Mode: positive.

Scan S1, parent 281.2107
[81.0705/13 <C6H9+>, 93.0704/12 <C7H9+ (C10H20O3 lost)>, 95.0860/16 <C7H11+ (C10H18O3 lost)>, 121.1014/14, 133.1014/11, 167.1430/24 <C11H19O+ (C6H10O2 lost)>, 193.1224/22 <C12H17O2+ (C5H12O lost)>, 235.1692/100 <C15H23O2+ (C2H6O lost)>, 263.1642/96, 263.2000/21]
ID: The ion is C17H29O3+. Confidence 0.98. RT 10.0 min.

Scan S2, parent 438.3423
[85.0290/52 <C4H5O2+>, 85.1017/19 <C6H13+>, 87.0446/29 <C4H7O2+>, 89.0602/82 <C4H9O2+>, 99.0445/26 <C5H7O2+>, 107.0706/100 <C4H11O3+>, 117.0185/32 <C4H5O4+>, 151.0966/16 <C6H15O4+>, 155.0704/19 <C8H11O3+>, 261.2422/48]
ID: Best ion formula, uncertain: C22H48NO7+. Confidence 0.52. RT 10.4 min.

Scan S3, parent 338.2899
[85.1017/18 <C6H13+>, 89.0602/100, 107.0706/5 <C4H11O3+>, 127.1482/2, 133.0860/42, 151.0965/6 <C6H15O4+ (C11H25NO lost)>, 177.1121/9, 195.1226/34 <C8H19O5+ (C9H21N lost)>, 215.2005/5, 321.2633/38]
ID: Ion C17H40NO5+, likely [M+NH4]+ of C17H36O5; structure open. Class: Organooxygen compounds. Confidence 1.00. RT 10.0 min.
Candidates for C17H36O5 [M+NH4]+, with the chance of each: 2-[2-[2-(2-nonoxyethoxy)ethoxy]ethoxy]ethanol, CCCCCCCCCOCCOCCOCCOCCO 0.34; 2-[2-[2-[2-(7-methyloctoxy)ethoxy]ethoxy]ethoxy]ethanol, CC(C)CCCCCCOCCOCCOCCOCCO 0.06; other 0.60

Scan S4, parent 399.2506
[83.0861/25 <C6H11+>, 98.9845/21 <H4O4P+>, 101.0964/25 <C6H13O+ from *CCOCCCC>, 124.9999/7 <C2H6O4P+>, 143.0103/18 <C2H8O5P+>, 199.0728/100 <C6H16O5P+>, 225.0885/2, 243.0990/3, 299.1615/35, 399.2509/5 <C18H40O7P+ (precursor)>]
ID: [M+H]+ of C18H39O7P: Tri(butoxyethyl)phosphate, CCCCOCCOP(=O)(OCCOCCCC)OCCOCCCC. Class: Organic phosphoric acids and derivatives. Confidence 0.90. RT 10.4 min.
Candidates for C18H39O7P [M+H]+, with the chance of each: Tri(butoxyethyl)phosphate, CCCCOCCOP(=O)(OCCOCCCC)OCCOCCCC 0.90; other 0.10

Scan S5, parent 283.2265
[81.0705/27 <C6H9+>, 95.0860/32 <C7H11+ (C10H20O3 lost)>, 107.0859/17 <C8H11+ (C9H20O3 lost)>, 109.1015/22 <C8H13+ (C9H18O3 lost)>, 121.1014/30, 135.1169/21 <C10H15+ (C7H16O3 lost)>, 147.1168/18 <C11H15+ (C6H16O3 lost)>, 229.1951/17 <C17H25+ (3 H2O lost)>, 247.2055/22 <C17H27O+ (2 H2O lost)>, 265.2162/100 <C17H29O2+ (H2O lost)>]
ID: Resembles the [M+H]+ spectrum of FA 18:2;O (m/z 297.2424); the precursor differs by -CH2. Likely C17H30O3, observed as [M+H]+. Suggests one CH2 fewer (demethylated form or lower homolog). The scaffold is a hypothesis. RT 10.3 min.

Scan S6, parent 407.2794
[81.0706/45 <C6H9+>, 83.0498/47 <C5H7O+>, 93.0705/34 <C7H9+>, 95.0497/40 <C6H7O+>, 107.0859/33 <C8H11+>, 109.1016/100 <C8H13+>, 121.1015/32, 145.1013/31, 159.1168/31 <C12H15+>, 193.1586/34 <C13H21O+>]
ID: The ion is C24H39O5+. Confidence 1.00. RT 10.2 min.

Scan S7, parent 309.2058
[81.0705/34 <C6H9+>, 85.0290/89 <C4H5O2+>, 95.0860/45 <C7H11+>, 109.1016/36 <C8H13+>, 115.0393/99 <C5H7O3+ (C13H22O lost)>, 133.0649/82 <C9H9O+ (C9H20O3 lost)>, 175.1117/39 <C12H15O+ (C6H14O3 lost)>, 193.1225/27 <C12H17O2+ (C6H12O2 lost)>, 221.1171/100 <C13H17O3+ (C5H12O lost)>, 291.1378/61]
ID: The ion is C18H29O4+. Confidence 1.00. RT 10.3 min.

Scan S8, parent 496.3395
[86.0970/20 <C5H12N+>, 104.1074/85 <C5H14NO+>, 125.0000/8 <C2H6O4P+>, 184.0734/100 <C5H15NO4P+>, 258.1104/1, 313.2737/3, 478.3294/8 <C24H49NO6P+ (H2O lost)>, 496.3400/17 <C24H51NO7P+ (precursor)>]
ID: lysophosphatidylcholine; LPC 16:0; C24H50NO7P; [M+H]+. RT 10.2 min.

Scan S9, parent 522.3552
[86.0970/20 <C5H12N+>, 104.1074/84 <C5H14NO+>, 125.0000/8 <C2H6O4P+>, 184.0733/100 <C5H15NO4P+>, 258.1101/1, 339.2896/2, 504.3447/8, 522.3553/18 <C26H53NO7P+ (precursor)>]
ID: Fragments are those of a lysophosphatidylcholine. Mass fits LPC 18:1, C26H52NO7P, as [M+H]+. RT 10.4 min.

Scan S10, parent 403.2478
[95.0860/69 <C7H11+>, 105.0703/24 <C8H9+>, 109.1016/20 <C8H13+>, 133.1013/100, 137.0961/26 <C9H13O+>, 149.0962/19 <C10H13O+>, 151.0754/21 <C9H11O2+>, 161.1325/47 <C12H17+>, 169.0861/34 <C9H13O3+>, 195.1016/20 <C11H15O3+>]
ID: The ion is C24H35O5+. Confidence 1.00. RT 10.5 min.

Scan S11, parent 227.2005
[81.0705/32 <C6H9+ (C8H18O2 lost)>, 85.0653/15 <C5H9O+ (C9H18O lost)>, 93.0704/17 <C7H9+ (C7H18O2 lost)>, 95.0860/58 <C7H11+ (C7H16O2 lost)>, 107.0860/17 <C8H11+ (C6H16O2 lost)>, 109.1016/44 <C8H13+ (C6H14O2 lost)>, 121.1015/17, 135.1170/27, 191.1794/17 <C14H23+ (2 H2O lost)>, 227.2005/100 <C14H27O2+ (precursor)>]
ID: The ion is C14H27O2+. Confidence 1.00. RT 10.1 min.

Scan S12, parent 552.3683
[80.0501/18 <C5H6N+>, 82.0658/28 <C5H8N+>, 97.0653/38 <C6H9O+>, 131.0857/6 <C10H11+>, 132.0809/7 <C9H10N+>, 174.1278/23 <C12H16N+>, 184.0734/9 <C9H12O4+•>, 194.1178/8 <C11H16NO2+>, 534.3583/32 <C34H48NO4+ (H2O lost)>, 552.3687/100 <C34H50NO5+ (precursor)>]
ID: The ion is C34H50NO5+. Confidence 0.91. RT 10.5 min.

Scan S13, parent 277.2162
[81.0705/50 <C6H9+ (C12H20O2 lost)>, 93.0704/30 <C7H9+ (C11H20O2 lost)>, 95.0860/44 <C7H11+ (C11H18O2 lost)>, 107.0858/33 <C8H11+ (C10H18O2 lost)>, 121.1013/36, 133.1013/31, 161.0963/32 <C11H13O+ (C7H16O lost)>, 199.1480/35 <C15H19+ (C3H10O2 lost)>, 245.1537/44, 277.2164/100 <C18H29O2+ (precursor)>]
ID: The ion is C18H29O2+. Confidence 1.00. RT 10.1 min.

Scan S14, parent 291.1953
[99.0445/34 <C5H7O2+ (C13H20O lost)>, 107.0859/20 <C8H11+ (C10H16O3 lost)>, 121.1014/18, 137.0598/21 <C8H9O2+ (C10H18O lost)>, 151.0755/52 <C9H11O2+ (C9H16O lost)>, 191.1069/16 <C12H15O2+ (C6H12O lost)>, 191.1431/65 <C13H19O+ (C5H8O2 lost)>, 231.1380/100 <C15H19O2+ (C3H8O lost)>, 273.1848/22 <C18H25O2+ (H2O lost)>, 291.1949/99 <C18H27O3+ (precursor)>]
ID: The ion is C18H27O3+. Confidence 0.99. RT 10.0 min.

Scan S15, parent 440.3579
[75.0447/4 <C3H7O2+>, 85.1017/22 <C6H13+>, 89.0602/100 <C4H9O2+>, 98.9846/4, 133.0860/54, 177.1122/15 <C8H17O4+>, 229.2161/7 <C14H29O2+>, 283.1750/15, 397.2713/4, 423.3315/18]
ID: Ion C22H50NO7+, likely [M+NH4]+ of C22H46O7; structure open. Class: Organooxygen compounds. Confidence 0.99. RT 10.3 min.
Candidates for C22H46O7 [M+NH4]+, with the chance of each: CCCCCCCCCCOCCOCCOCCOCCOCCOCCO 0.45; CC(C)CCCCCCCOCCOCCOCCOCCOCCOCCO 0.06; other 0.49

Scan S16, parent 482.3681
[85.0290/25 <C4H5O2+>, 85.1018/6 <C6H13+>, 86.0970/10, 89.0602/40 <C4H9O2+>, 99.0445/7 <C5H7O2+>, 104.1074/100, 133.0860/14, 151.0965/45 <C6H15O4+>, 184.0733/12 <C9H12O4+•>, 305.2684/25]
ID: The ion is C24H52NO8+. Confidence 0.91. RT 10.5 min.

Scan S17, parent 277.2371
[83.0862/1, 85.1018/22 <C6H13+ (C9H20O4 lost)>, 89.0602/100, 107.0706/4 <C4H11O3+ (C11H22O lost)>, 133.0860/20, 137.0597/3, 151.0965/27 <C6H15O4+ (C9H18 lost)>, 277.2376/1 <C15H33O4+ (precursor)>]
ID: The ion is C15H33O4+. Class: Organooxygen compounds. Confidence 1.00. RT 10.0 min.

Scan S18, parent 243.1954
[81.0705/33 <C6H9+ (C8H18O3 lost)>, 83.0861/35 <C6H11+ (C8H16O3 lost)>, 95.0860/71 <C7H11+ (C7H16O3 lost)>, 97.1017/11 <C7H13+ (C7H14O3 lost)>, 109.1015/54 <C8H13+ (C6H14O3 lost)>, 123.1171/13 <C9H15+ (C5H12O3 lost)>, 135.1169/14, 165.1638/25 <C12H21+ (C2H6O3 lost)>, 175.1482/24 <C13H19+ (CH8O3 lost)>, 229.1799/100 <C13H25O3+ (CH2 lost)>]
ID: Ion C14H27O3+, likely [M+H]+ of C14H26O3; structure open. Confidence 0.98. RT 10.2 min.
Candidates for C14H26O3 [M+H]+, with the chance of each: methyl 11-oxotridecanoate, CCC(=O)CCCCCCCCCC(=O)OC 0.14; other 0.86

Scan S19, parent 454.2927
[85.1018/8 <C6H13+>, 89.0603/31 <C4H9O2+>, 95.0860/5 <C7H11+>, 133.0861/10, 151.0966/31 <C6H15O4+>, 155.0103/6 <C3H8O5P+>, 282.2791/9, 305.2686/26, 313.2737/100, 393.2399/4]
ID: LPE 16:0, C21H44NO7P, [M+H]+; lysophosphatidylethanolamine by its class-specific fragments. RT 10.2 min.

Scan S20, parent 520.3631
[86.0970/13, 104.1074/2, 125.0000/7, 144.1019/2, 184.0734/100, 236.1493/16 <C10H22NO5+>, 502.3524/3, 520.3635/13 <C30H50NO6+ (precursor)>]
ID: Level 3: LDGTS 20:5 | C30H49NO6 | [M+H]+. RT 9.9 min.

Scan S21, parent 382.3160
[85.1018/17 <C6H13+>, 89.0603/100 <C4H9O2+>, 105.0702/6 <C8H9+>, 109.1016/7 <C8H13+>, 119.0859/7 <C9H11+>, 121.1013/6, 133.0861/54, 177.1125/11 <C8H17O4+>, 239.1487/28 <C10H23O6+ (C9H21N lost)>, 365.2901/29 <C19H41O6+ (NH3 lost)>]
ID: Ion C19H44NO6+, likely [M+NH4]+ of C19H40O6; structure open. Class: Organooxygen compounds. Confidence 0.95. RT 10.0 min.
Candidates for C19H40O6 [M+NH4]+, with the chance of each: 3,6,9,12,15-Pentaoxatetracosan-1-ol, CCCCCCCCCOCCOCCOCCOCCOCCO 0.30; CC(C)CCCCCCOCCOCCOCCOCCOCCO 0.05; CCCCCC(C)CCOCCOCCOCCOCCOCCO 0.03; other 0.62

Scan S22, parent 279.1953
[119.0857/3, 131.0856/4 <C10H11+ (C7H16O3 lost)>, 145.1012/22, 159.1168/20 <C12H15+ (C5H12O3 lost)>, 191.1066/13 <C12H15O2+ (C5H12O lost)>, 201.1637/24 <C15H21+ (C2H6O3 lost)>, 205.1223/8 <C13H17O2+ (C4H10O lost)>, 219.1743/6 <C15H23O+ (C2H4O2 lost)>, 247.1691/100 <C16H23O2+ (CH4O lost)>, 279.1972/4 <C17H27O3+ (precursor)>]
ID: The ion is C17H27O3+. Confidence 1.00. RT 10.3 min.

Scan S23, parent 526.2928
[79.0549/16 <C6H7+>, 81.0705/14 <C6H9+>, 91.0548/20 <C7H7+>, 93.0704/18 <C7H9+>, 95.0860/11 <C7H11+>, 105.0703/11 <C8H9+>, 107.0859/9 <C8H11+>, 119.0858/12 <C9H11+>, 131.0856/11 <C10H11+>, 385.2737/100]
ID: Lipid: LPE 22:6 (C27H44NO7P, [M+H]+). RT 9.9 min.

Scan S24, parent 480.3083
[81.0704/16 <C6H9+>, 93.0703/13 <C7H9+>, 95.0861/21 <C7H11+>, 107.0859/16 <C8H11+>, 109.1015/15 <C8H13+>, 121.1013/13, 135.1169/11 <C10H15+>, 168.0784/27 <C5H15NO3P+>, 308.2947/14, 339.2894/100]
ID: Fragments are those of a lysophosphatidylethanolamine. Mass fits LPE 18:1, C23H46NO7P, as [M+H]+. RT 10.3 min.

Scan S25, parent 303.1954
[81.0705/28 <C6H9+>, 95.0860/34 <C7H11+>, 107.0860/29 <C8H11+ (C11H16O3 lost)>, 109.1015/25 <C8H13+ (C11H14O3 lost)>, 119.0858/26 <C9H11+ (C10H16O3 lost)>, 133.1012/26, 254.1467/33, 268.1617/22, 285.1855/41 <C19H25O2+ (H2O lost)>, 303.1960/100 <C19H27O3+ (precursor)>]
ID: The ion is C19H27O3+. Confidence 0.99. RT 9.9 min.

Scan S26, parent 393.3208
[81.0705/6 <C6H9+>, 85.1018/23 <C6H13+>, 89.0603/100, 95.0859/7 <C7H11+>, 97.1016/8 <C7H13+>, 121.1013/8, 133.0861/51, 163.1118/6 <C11H15O+>, 239.1485/12, 376.3210/19]
ID: Ion C21H45O6+, likely [M+H]+ of C21H44O6; structure open. Class: Organooxygen compounds. Confidence 0.94. RT 10.6 min.
Candidates for C21H44O6 [M+H]+, with the chance of each: 2-[2-[2-[2-(2-undecoxyethoxy)ethoxy]ethoxy]ethoxy]ethanol, CCCCCCCCCCCOCCOCCOCCOCCOCCO 0.51; CCCCCCCCC(C)COCCOCCOCCOCCOCCO 0.04; CCCCCCCC(C)CCOCCOCCOCCOCCOCCO 0.03; CCCCCCC(C)CCCOCCOCCOCCOCCOCCO 0.03; other 0.39

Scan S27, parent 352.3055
[83.0861/3, 85.1017/23 <C6H13+>, 89.0602/100, 107.0706/5 <C4H11O3+>, 133.0859/40, 151.0964/6 <C6H15O4+>, 177.1120/8, 195.1226/31 <C8H19O5+ (C10H23N lost)>, 229.2159/4, 335.2788/29]
ID: Ion C18H42NO5+, likely [M+NH4]+ of C18H38O5; structure open. Class: Organooxygen compounds. Confidence 0.99. RT 10.3 min.
Candidates for C18H38O5 [M+NH4]+, with the chance of each: 2-[2-[2-(2-decoxyethoxy)ethoxy]ethoxy]ethanol, CCCCCCCCCCOCCOCCOCCOCCO 0.37; 2-[2-[2-[2-(8-methylnonoxy)ethoxy]ethoxy]ethoxy]ethanol, CC(C)CCCCCCCOCCOCCOCCOCCO 0.05; other 0.58

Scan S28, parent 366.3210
[83.0862/12 <C6H11+>, 85.1018/79 <C6H13+>, 89.0603/100, 91.0547/6 <C7H7+>, 133.0861/60, 151.0966/8 <C6H15O4+>, 177.1123/9, 195.1228/48 <C8H19O5+ (C11H25N lost)>, 209.1385/7 <C9H21O5+ (C10H23N lost)>, 349.2949/66]
ID: Ion C19H44NO5+, likely [M+NH4]+ of C19H40O5; structure open. Class: Organooxygen compounds. Confidence 0.96. RT 10.4 min.
Candidates for C19H40O5 [M+NH4]+, with the chance of each: 2-[2-[2-(2-undecoxyethoxy)ethoxy]ethoxy]ethanol, CCCCCCCCCCCOCCOCCOCCOCCO 0.49; other 0.51

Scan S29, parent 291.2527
[83.0861/2, 85.1018/24 <C6H13+>, 89.0603/100, 99.1174/1, 107.0707/4, 133.0860/19, 151.0965/27 <C6H15O4+ (C10H20 lost)>]
ID: The ion is C16H35O4+. Class: Organooxygen compounds. Confidence 1.00. RT 10.3 min.

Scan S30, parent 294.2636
[85.1018/19 <C6H13+>, 89.0602/100, 107.0706/5 <C4H11O3+ (C11H25NO lost)>, 127.1482/1, 133.0860/30, 151.0965/75 <C6H15O4+ (C9H21N lost)>, 215.2006/2, 277.2373/22 <C15H33O4+ (NH3 lost)>]
ID: Ion C15H36NO4+, likely [M+NH4]+ of C15H32O4; structure open. Class: Organooxygen compounds. Confidence 0.99. RT 10.0 min.
Candidates for C15H32O4 [M+NH4]+, with the chance of each: 2-[2-(2-nonoxyethoxy)ethoxy]ethanol, CCCCCCCCCOCCOCCOCCO 0.45; 2-[2-[2-(7-methyloctoxy)ethoxy]ethoxy]ethanol, CC(C)CCCCCCOCCOCCOCCO 0.04; other 0.51

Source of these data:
Source given for the study: environmental samples
Mass spectrometer: Q Exactive
Preparation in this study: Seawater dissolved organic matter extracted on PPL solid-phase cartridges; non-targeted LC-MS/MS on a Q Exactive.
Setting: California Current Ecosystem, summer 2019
Extract: PPL solid-phase extraction
Material: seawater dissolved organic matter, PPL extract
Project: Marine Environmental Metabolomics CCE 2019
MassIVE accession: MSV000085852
